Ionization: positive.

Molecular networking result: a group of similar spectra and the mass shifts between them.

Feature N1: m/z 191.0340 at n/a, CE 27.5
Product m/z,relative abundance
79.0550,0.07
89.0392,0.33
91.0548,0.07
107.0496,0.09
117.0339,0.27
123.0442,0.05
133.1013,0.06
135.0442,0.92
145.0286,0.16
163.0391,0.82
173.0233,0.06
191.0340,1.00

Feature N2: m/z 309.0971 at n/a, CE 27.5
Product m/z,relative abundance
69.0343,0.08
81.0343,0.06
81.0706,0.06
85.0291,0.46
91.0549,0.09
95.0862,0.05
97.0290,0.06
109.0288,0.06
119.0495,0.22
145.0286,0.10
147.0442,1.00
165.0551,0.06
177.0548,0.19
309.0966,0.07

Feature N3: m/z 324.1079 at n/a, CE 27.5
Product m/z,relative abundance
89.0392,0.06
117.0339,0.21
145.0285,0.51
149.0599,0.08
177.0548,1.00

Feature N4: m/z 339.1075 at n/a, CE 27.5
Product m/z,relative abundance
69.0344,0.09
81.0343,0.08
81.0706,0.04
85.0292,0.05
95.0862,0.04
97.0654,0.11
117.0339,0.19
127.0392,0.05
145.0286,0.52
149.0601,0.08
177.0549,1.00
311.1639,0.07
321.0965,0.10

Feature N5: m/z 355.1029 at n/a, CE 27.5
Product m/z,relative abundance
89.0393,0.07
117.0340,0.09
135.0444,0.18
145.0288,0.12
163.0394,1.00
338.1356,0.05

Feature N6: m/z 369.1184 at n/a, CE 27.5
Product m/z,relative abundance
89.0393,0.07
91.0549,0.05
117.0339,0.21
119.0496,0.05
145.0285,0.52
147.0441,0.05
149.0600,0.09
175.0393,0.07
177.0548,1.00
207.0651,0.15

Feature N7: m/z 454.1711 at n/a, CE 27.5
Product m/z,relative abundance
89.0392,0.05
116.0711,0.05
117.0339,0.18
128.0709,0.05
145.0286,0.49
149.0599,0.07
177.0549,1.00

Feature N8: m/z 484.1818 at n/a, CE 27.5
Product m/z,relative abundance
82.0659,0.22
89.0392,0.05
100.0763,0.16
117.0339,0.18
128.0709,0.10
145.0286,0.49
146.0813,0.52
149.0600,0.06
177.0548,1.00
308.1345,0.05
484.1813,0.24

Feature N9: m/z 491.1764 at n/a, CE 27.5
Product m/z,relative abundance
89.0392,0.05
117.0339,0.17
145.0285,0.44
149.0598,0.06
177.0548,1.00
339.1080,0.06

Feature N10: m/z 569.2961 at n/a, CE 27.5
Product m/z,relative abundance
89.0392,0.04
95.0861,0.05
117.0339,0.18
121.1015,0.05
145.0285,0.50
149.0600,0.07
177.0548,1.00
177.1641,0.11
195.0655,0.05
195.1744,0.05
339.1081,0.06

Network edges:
N9 - N6: 122.0580 (+C4H10O4)
N7 - N6: 85.0527 (+C4H7NO)
N6 - N4: 30.0109 (+CH2O)
N6 - N5: 14.0155 (+CH2)
N7 - N3: 130.0632 (+C6H10O3)
N8 - N7: 30.0107 (+CH2O)
N10 - N4: 230.1886 (+C13H26O3)
N4 - N2: 30.0104 (+CH2O)
N5 - N1: 164.0689 (+C6H12O5)

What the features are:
N6: Peaks explained: 177.0548 C10H9O3+, 149.0600 C9H9O2+, 145.0285 C9H5O2+, 117.0339 C8H5O+. [M+H]+ of C17H20O9. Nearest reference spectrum 4-Feruloylquinic acid, COc1cc(C=CC(=O)OC2C(O)CC(O)(C(=O)O)CC2O)ccc1O; the fit is partial, so an isomer is as likely. Could also be 3-O-Feruloylquinic acid (COc1cc(C=CC(=O)OC2CC(O)(C(=O)O)CC(O)C2O)ccc1O).
N9: Composition C21H31O13+; not identified further. Likely class: Fatty Acyls.
N7: Composition C21H28NO10+; not identified further.
N4: Composition C16H19O8+; not identified further. Likely class: Cinnamic acids and derivatives.
N5: [M+H]+, C16H18O9, O=C(C=Cc1ccc(O)c(O)c1)OC1CC(O)(C(=O)O)CC(O)C1O, Chlorogenic Acid [level 2] Alternative with the same formula: Cryptochlorogenic acid (O=C(C=Cc1ccc(O)c(O)c1)OC1C(O)CC(O)(C(=O)O)CC1O). Belongs to Organooxygen compounds.
N3: Composition C15H18NO7+; not identified further.
N8: Fragments: 177.0548 C10H9O3+, 146.0813 C6H12NO3+, 145.0286 C9H5O2+. Ion C22H30NO11+, likely [M+H]+ of C22H29NO11; structure open. Confidence 0.96.
N10: Ion C29H45O11+, likely [M+H]+ of C29H44O11; structure open. Likely class: Prenol lipids.
N2: Fragments: 177.0548 C10H9O3+, 147.0442 C9H7O2+, 119.0495 C8H7O+, 85.0291 C4H5O2+. Composition C15H17O7+; not identified further. Confidence 1.00.
N1: Fragment formulas: 163.0391 C9H7O3+, 135.0442 C8H7O2+, 117.0339 C8H5O+, 89.0392 C7H5+. Composition C10H7O4+; not identified further. Confidence 1.00.
